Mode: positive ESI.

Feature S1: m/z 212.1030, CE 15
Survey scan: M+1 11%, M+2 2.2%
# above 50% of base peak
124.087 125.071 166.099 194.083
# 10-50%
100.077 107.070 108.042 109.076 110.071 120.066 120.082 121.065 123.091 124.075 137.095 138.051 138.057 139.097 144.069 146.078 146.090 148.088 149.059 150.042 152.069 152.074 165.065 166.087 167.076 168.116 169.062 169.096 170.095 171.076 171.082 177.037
Ion formula probably C9H14N3O3+. RT = 50 s.
Peak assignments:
  100.077 C5H10NO+
  107.070 C4H11O3+
  109.076 C6H9N2+
  110.071 C5H8N3+
  120.066 C4H10NO3+
  120.082 C8H10N+
  121.065 C8H9O+
  123.091 C7H11N2+
  124.075 C7H10NO+
  124.087 C6H10N3+
  125.071 C6H9N2O+
  148.088 C8H10N3+
  165.065 C8H9N2O2+
  166.099 C8H12N3O+
  171.076 C7H11N2O3+
Chance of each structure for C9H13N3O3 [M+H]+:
  N-Acetyl-1-methyl-histidine, CC(=O)NC(Cc1cn(C)cn1)C(=O)O 0.29
  N-Acetyl-3-methylhistidine, CC(=O)NC(Cc1cncn1C)C(=O)O 0.06
  something else 0.65

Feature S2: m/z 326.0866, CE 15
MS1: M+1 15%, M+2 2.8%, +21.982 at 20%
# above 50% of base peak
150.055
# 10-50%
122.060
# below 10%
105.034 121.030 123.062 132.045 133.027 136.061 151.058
Ion C14H16NO8+, likely [M+H]+ of C14H15NO8; structure open. RT = 82 s.
Peak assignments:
  122.060 C7H8NO+
  133.027 C8H5O2+
  136.061 C4H10NO4+
  150.055 C8H8NO2+

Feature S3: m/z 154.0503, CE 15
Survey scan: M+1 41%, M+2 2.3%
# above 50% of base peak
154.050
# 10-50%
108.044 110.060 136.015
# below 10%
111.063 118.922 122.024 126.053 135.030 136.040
No annotation. RT = 101 s

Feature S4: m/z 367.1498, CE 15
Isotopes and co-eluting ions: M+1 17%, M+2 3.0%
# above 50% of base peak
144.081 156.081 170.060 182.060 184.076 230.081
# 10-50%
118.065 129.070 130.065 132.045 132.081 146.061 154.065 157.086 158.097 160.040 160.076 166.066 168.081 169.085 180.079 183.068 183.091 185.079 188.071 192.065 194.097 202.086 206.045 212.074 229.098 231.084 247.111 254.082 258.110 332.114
Tentative: 1-beta-D-Glucopyranosyl-L-tryptophan (C17H22N2O7, [M+H]+), NC(Cc1cn(C2OC(CO)C(O)C(O)C2O)c2ccccc12)C(=O)O, or a close isomer. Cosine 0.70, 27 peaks. RT = 111 s.
Peak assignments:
  118.065 C8H8N+
  129.070 C10H9+
  130.065 C9H8N+
  132.081 C9H10N+
  144.081 C10H10N+
  146.061 C9H8NO+
  156.081 C11H10N+
  158.097 C11H12N+
  160.076 C10H10NO+
  166.066 C12H8N+
  168.081 C12H10N+
  170.060 C11H8NO+
  180.079 C13H10N+
  182.060 C12H8NO+
  183.091 C12H11N2+
  184.076 C12H10NO+
  188.071 C11H10NO2+
  194.097 C14H12N+
  202.086 C12H12NO2+
  229.098 C13H13N2O2+
  230.081 C13H12NO3+
  332.114 C17H18NO6+

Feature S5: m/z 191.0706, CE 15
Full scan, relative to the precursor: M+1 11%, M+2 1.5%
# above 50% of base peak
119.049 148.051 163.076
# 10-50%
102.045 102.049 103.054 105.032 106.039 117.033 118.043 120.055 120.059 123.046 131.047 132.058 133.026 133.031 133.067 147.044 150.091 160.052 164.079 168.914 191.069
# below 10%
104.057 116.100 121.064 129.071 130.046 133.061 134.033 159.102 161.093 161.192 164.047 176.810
The ion is C11H11O3+. RT = 197 s.
Peak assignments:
  103.054 C8H7+
  105.032 C7H5O+
  117.033 C8H5O+
  119.049 C8H7O+
  129.071 C10H9+
  147.044 C9H7O2+
  163.076 C10H11O2+
  191.069 C11H11O3+ precursor

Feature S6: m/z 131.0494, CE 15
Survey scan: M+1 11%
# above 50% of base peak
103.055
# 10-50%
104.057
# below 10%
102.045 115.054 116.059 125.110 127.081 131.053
The ion is C9H7O+. RT = 237 s.
Peak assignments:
  103.055 C8H7+
Chance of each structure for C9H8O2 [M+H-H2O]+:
  Cinnamic acid, O=C(O)C=Cc1ccccc1 0.20
  something else 0.80

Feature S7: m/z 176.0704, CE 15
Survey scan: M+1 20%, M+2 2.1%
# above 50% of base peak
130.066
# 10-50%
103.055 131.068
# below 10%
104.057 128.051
The ion is C10H10NO2+. Class: Indoles and derivatives. RT = 268 s.
Peak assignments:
  103.055 C8H7+
  130.066 C9H8N+

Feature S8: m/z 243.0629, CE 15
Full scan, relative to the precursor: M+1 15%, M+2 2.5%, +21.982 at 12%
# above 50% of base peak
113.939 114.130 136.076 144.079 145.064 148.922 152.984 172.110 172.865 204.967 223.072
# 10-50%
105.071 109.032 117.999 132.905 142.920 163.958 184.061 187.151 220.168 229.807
Unassigned. RT = 280 s

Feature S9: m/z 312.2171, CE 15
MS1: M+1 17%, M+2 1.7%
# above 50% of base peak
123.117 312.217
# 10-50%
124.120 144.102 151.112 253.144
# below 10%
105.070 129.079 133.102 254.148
The ion is C17H30NO4+. RT = 371 s.
Peak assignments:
  123.117 C9H15+
  133.102 C10H13+
  144.102 C7H14NO2+
  151.112 C10H15O+
  253.144 C14H21O4+
  312.217 C17H30NO4+ precursor
Chance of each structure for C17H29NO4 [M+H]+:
  CC(C)=CCCC(C)=CC(=O)OC(CC(=O)[O-])C[N+](C)(C)C 0.23
  something else 0.77

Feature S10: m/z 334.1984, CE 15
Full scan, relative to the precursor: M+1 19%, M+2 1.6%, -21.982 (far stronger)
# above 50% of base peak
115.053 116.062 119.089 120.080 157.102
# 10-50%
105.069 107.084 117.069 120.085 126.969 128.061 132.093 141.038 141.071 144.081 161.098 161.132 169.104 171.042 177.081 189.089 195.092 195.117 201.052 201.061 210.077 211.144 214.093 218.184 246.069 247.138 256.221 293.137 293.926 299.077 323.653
The ion is C17H29NNaO4+. Another ion of the same compound would help confirm this. RT = 373 s.
Peak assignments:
  117.069 C9H9+
  141.071 C11H9+
  144.081 C10H10N+
  157.102 C12H13+
  161.132 C12H17+
  189.089 C10H14NaO2+
  195.117 C15H15+

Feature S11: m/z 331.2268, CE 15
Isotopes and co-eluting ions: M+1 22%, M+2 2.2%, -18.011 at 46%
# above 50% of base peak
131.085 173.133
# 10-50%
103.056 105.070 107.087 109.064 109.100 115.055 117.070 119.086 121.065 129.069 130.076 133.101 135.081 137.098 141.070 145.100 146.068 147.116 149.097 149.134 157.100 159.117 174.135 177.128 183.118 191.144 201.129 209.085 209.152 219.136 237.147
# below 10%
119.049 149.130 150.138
The ion is C21H31O3+. RT = 377 s.
Peak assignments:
  105.070 C8H9+
  107.087 C8H11+
  109.064 C7H9O+
  109.100 C8H13+
  115.055 C9H7+
  117.070 C9H9+
  119.049 C8H7O+
  119.086 C9H11+
  121.065 C8H9O+
  129.069 C10H9+
  131.085 C10H11+
  133.101 C10H13+
  135.081 C9H11O+
  141.070 C11H9+
  145.100 C11H13+
  147.116 C11H15+
  149.097 C10H13O+
  157.100 C12H13+
  159.117 C12H15+
  173.133 C13H17+
  177.128 C12H17O+
  183.118 C14H15+
  191.144 C13H19O+
  209.152 C13H21O2+
  219.136 C14H19O2+
  237.147 C14H21O3+

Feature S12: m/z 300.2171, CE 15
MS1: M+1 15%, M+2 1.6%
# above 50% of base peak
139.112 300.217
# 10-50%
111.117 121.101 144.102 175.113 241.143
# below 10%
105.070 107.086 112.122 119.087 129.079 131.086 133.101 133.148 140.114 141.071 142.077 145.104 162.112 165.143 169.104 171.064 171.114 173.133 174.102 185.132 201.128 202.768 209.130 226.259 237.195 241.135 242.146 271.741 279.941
The ion is C16H30NO4+. Class: Fatty Acyls. RT = 378 s.
Peak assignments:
  105.070 C8H9+
  107.086 C8H11+
  111.117 C8H15+
  121.101 C9H13+
  131.086 C10H11+
  133.101 C10H13+
  139.112 C9H15O+
  141.071 C11H9+
  144.102 C7H14NO2+
  162.112 C7H16NO3+
  171.064 C8H11O4+
  173.133 C13H17+
  185.132 C14H17+
  201.128 C14H17O+
  241.143 C13H21O4+
  300.217 C16H30NO4+ precursor

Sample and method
Mass spectrometer: Waters SYNAPT G2-S
